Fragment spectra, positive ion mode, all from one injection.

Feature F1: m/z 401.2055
BIG PEAKS: 120.0447 [C7H6NO+]	284.0916 [C16H14NO4+]. MID-SIZE PEAKS: 100.1114 [C6H14N+]	164.0726	165.0465	285.0901	328.0668	328.1199. SMALL PEAKS: 100.1328	101.1187	110.0561	120.0172	126.0084	145.0486	153.0382	157.0618	164.0476	251.1747	259.1523	286.0924	313.1056	329.1055	329.1269.
Interpretation: C22H29N2O5+; most likely C22H28N2O5 as [M+H]+. No structure assigned. Likely class: Benzene and substituted derivatives. (p = 0.93). Eluted at 3.9 min.

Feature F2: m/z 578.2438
BIG PEAKS: 126.0215 [C2H8NO3S+]	135.1174 [C10H15+]	147.1170 [C11H15+]	159.1153	199.1449	208.0648 [C7H14NO4S+]	209.1333 [C16H17+]	211.1446	213.1553	227.1432 [C16H19O+]	319.2339	337.2472	338.2594 [C24H34O+•]	353.2392	462.2672. MID-SIZE PEAKS: 145.1001 [C11H13+]	157.1026	183.1171 [C14H15+]	185.1350 [C11H21S+]	187.1461	189.1034	189.1243	191.1383	201.1650	227.1791 [C17H23+]	228.1453	229.1629 [C13H25OS+]	239.1847	241.1918	293.2336 [C15H33O5+]	295.2115 [C14H31O6+]	320.2373	335.2386	463.2753	480.2854	576.2578.
Interpretation: Ion formula C26H44NO9S2+; adduct and structure open. Likely class: Steroids and steroid derivatives. (p = 0.98). Eluted at 4.0 min.

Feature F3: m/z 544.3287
BIG PEAKS: 126.0209 [C2H8NO3S+]	145.1017 [C11H13+]	159.1169 [C12H15+]	227.1780 [C17H23+]	236.0953 [C9H18NO4S+]	365.2825 [C26H37O+]	490.2957 [C28H44NO4S+]	491.3044 [C25H47O7S+]. MID-SIZE PEAKS: 107.0846 [C8H11+]	131.0862 [C10H11+]	146.1053	147.1138	148.0061 [C4H6NO3S+]	161.1334 [C12H17+]	173.1341	175.1449	185.1346 [C11H21S+]	199.1482 [C15H19+]	201.1655 [C12H25S+]	208.0602 [C10H10NO4+]	213.1613	225.1667 [C14H25S+]	228.1852	241.1951 [C18H25+]	253.1953 [C19H25+]	255.1695	255.2117 [C19H27+]	256.1729 [C14H26NOS+]	256.2128	366.2884	490.1974	492.2998. SMALL PEAKS: 133.1021 [C10H13+]	257.1855	328.1565 [C16H26NO4S+]	382.2044 [C20H32NO4S+].
Interpretation: C28H50NO7S+; most likely C28H49NO7S as [M+H]+. No structure assigned. Likely class: Steroids and steroid derivatives. (p = 0.94). Eluted at 4.7 min.
Structure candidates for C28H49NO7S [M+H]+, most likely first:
11% CC(CC(C)C1CCC2C3C(O)C(C)C4CC(O)CCC4(C)C3CC(O)C12C)C(=O)NCCS(=O)(=O)O
8% CC(CCCCC(=O)NCCS(=O)(=O)O)C1CCC2C3C(O)CC4CC(O)CCC4(C)C3CC(O)C12C (in silico)
5% CCC1C(O)C2C3CCC(C(C)CCC(=O)NCCS(=O)(=O)O)C3(C)CC(O)C2C2(C)CCC(O)CC12
3% CC12CCC(O)CC1CC(O)C1C2CC(O)C2(C)C1CCC2(C)C(C)(C)CCC(=O)NCCS(=O)(=O)O
73% not listed

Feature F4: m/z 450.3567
BIG PEAKS: 105.0704 [C8H9+]	131.0845 [C10H11+]	133.1015 [C10H13+]	142.1230 [C8H16NO+]	145.1014 [C11H13+]	147.1174 [C11H15+]	157.1001 [C12H13+]	159.1161 [C12H15+]	171.1177 [C13H15+]	173.1260	183.1151	199.1457	201.1629 [C15H21+]	213.1653	225.1630 [C17H21+]	227.1791 [C17H23+]	228.1847	241.1957 [C18H25+]	253.1940	255.2098	379.2970 [C27H39O+]	396.3236 [C27H42NO+]	397.3260	413.3050	448.2030. MID-SIZE PEAKS: 95.0853 [C7H11+]	143.0845 [C11H11+]	146.1031	161.1285	169.1009 [C13H13+]	185.1275	187.1429	197.1301	215.1803 [C16H23+]	269.1834	380.2988.
Interpretation: Ion formula C27H48NO4+; adduct and structure open. Likely class: Steroids and steroid derivatives. (p = 0.95). Eluted at 5.2 min.

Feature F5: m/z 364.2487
BIG PEAKS: 126.0216 [C2H8NO3S+]. MID-SIZE PEAKS: 95.0854 [C7H11+]	107.0877	108.0116 [C2H6NO2S+]	109.1013 [C8H13+]	123.1169 [C9H15+]. SMALL PEAKS: 109.0804	110.1061	111.0821	111.1182	113.0991	121.1108	127.0216 [C6H7OS+]	135.1189	137.1213	151.1535	152.1460	163.1540	165.1621	184.0136	184.0585	208.0622	219.2030	221.2148	239.9992	244.1662	247.1149	253.0848	282.2592.
Interpretation: [M+H]+ of C18H37NO4S. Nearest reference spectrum Tau-C16:0, CCCCCCCCCCCCCCCC(=O)NCCS(=O)(=O)O; the fit is partial, so an isomer is as likely. Branching and double-bond position are not determined by this spectrum. Class: Fatty Acyls. Eluted at 6.1 min.

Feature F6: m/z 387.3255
BIG PEAKS: 95.0857 [C7H11+]	105.0701 [C8H9+]	107.0859 [C8H11+]	109.0994	113.0967 [C7H13O+]	119.0833	121.1012 [C9H13+]	123.1160 [C9H15+]	133.1016 [C10H13+]	135.1166 [C10H15+]	145.1018 [C11H13+]	147.1177 [C11H15+]	149.1302	159.1183	161.1314 [C12H17+]	163.1467 [C12H19+]	173.1324 [C13H17+]	175.1488 [C13H19+]	177.1645 [C13H21+]	185.1305	187.1484 [C14H19+]	189.1644 [C14H21+]	201.1622 [C15H21+]	203.1777 [C15H23+]	213.1643 [C16H21+]	215.1807	227.1732	229.1933 [C17H25+]	241.1914	243.2065	255.2091 [C19H27+]	257.2264 [C19H29+]	297.2528	351.3027 [C26H39+]	369.3161 [C26H41O+]	385.3457.
Interpretation: Ion formula C26H43O2+; adduct and structure open. Likely class: Steroids and steroid derivatives. (p = 1.00). Eluted at 6.6 min.
Structure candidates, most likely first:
8% CC(O)C(O)CCC(C)C1CCC2C3C(O)CC4CC(O)CCC4(C)C3CCC12C as [M+H-2H2O]+ (in silico)
4% CCC(=O)CCC(C)C1CCC2C3CC=C4CC(O)CCC4(C)C3CCC12C as [M+H]+
4% CC(CCC(O)CCO)C1CCC2C3C(O)CC4CC(O)CCC4(C)C3CCC12C as [M+H-2H2O]+ (in silico)
3% CC(=O)CCCC(C)C1CCC2C3CC=C4CC(O)CCC4(C)C3CCC12C as [M+H]+
81% not listed

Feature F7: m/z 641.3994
BIG PEAKS: 199.0216 [C6H8NaO6+]	217.0313 [C6H10NaO7+]	447.3574 [C30H48NaO+]. MID-SIZE PEAKS: 218.0347	448.3603	465.3692 [C30H50NaO2+]	466.3748. SMALL PEAKS: 107.0850	109.0999	135.1152	181.0093	184.0742	200.0232	201.0270	219.0376	235.0434	381.3162	449.3711	467.3749	641.4028 [C36H58NaO8+ precursor].
Interpretation: C36H58NaO8+; most likely C36H58O8 as [M+Na]+. No structure assigned. (p = 0.93). Eluted at 6.7 min.

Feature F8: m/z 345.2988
BIG PEAKS: 95.0860 [C7H11+]	109.1000 [C8H13+]	123.1205. MID-SIZE PEAKS: 95.0519	97.0984	98.1001	103.0416	107.0730	109.0666	110.1063	111.1070	117.0521	137.1312 [C10H17+]	149.1330 [C11H17+]	165.1659	184.0735	221.2318	239.2359 [C16H31O+]	264.2730	328.0873.
Interpretation: Ion formula C20H41O4+; adduct and structure open. (p = 0.98). Eluted at 6.8 min.

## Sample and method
Source given for the study: animalia
MS platform: maXis
Preparation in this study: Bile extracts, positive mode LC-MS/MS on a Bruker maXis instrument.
Method: positive mode LC-MS/MS, maXis
Material: bile
Data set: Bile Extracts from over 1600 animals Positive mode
